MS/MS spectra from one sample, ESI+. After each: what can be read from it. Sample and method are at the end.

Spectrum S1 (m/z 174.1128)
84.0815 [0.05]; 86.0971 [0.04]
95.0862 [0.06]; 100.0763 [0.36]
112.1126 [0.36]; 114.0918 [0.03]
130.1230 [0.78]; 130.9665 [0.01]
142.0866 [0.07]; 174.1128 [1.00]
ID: The ion is C8H16NO3+. May be an in-source fragment. Confidence 1.00. Retention 188 s.
Annotated peaks: 84.0815 = C5H10N+ loss of C3H6O3; 86.0971 = C5H12N+ loss of C3H4O3; 95.0862 = C7H11+ loss of CH5NO3; 100.0763 = C5H10NO+ loss of C3H6O2; 112.1126 = C7H14N+ loss of CH2O3; 114.0918 = C6H12NO+ loss of C2H4O2; 130.1230 = C7H16NO+ loss of CO2; 142.0866 = C7H12NO2+ loss of CH4O; 174.1128 = precursor

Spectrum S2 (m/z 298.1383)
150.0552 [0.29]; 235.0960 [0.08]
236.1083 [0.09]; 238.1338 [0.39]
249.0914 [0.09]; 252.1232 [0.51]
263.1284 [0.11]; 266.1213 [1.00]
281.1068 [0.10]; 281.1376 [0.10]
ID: Unknown. Retention 190 s.

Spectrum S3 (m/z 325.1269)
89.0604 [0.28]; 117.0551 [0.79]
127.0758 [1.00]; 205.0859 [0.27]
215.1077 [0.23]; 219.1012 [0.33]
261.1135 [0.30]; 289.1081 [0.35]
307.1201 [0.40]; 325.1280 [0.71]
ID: Likely formula C16H20O7 ([M+H]+, ion C16H21O7+). Confidence 0.91. Retention 186 s.
Annotated peaks: 89.0604 = C4H9O2+; 117.0551 = C5H9O3+; 127.0758 = C7H11O2+; 205.0859 = C12H13O3+; 215.1077 = C14H15O2+; 261.1135 = C15H17O4+ loss of CH2O2 + H2O; 289.1081 = C16H17O5+ loss of 2 H2O; 307.1201 = C16H19O6+ loss of H2O; 325.1280 = precursor

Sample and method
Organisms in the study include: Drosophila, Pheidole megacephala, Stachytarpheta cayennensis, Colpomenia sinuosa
MS platform: Q Exactive
Run details: method: C18 reverse phase, positive mode, Q Exactive; material: seawater dissolved organic matter; latitude and longitude as deposited: 21.63 N, 158.05 W; extract: methanol (100%)
Dataset: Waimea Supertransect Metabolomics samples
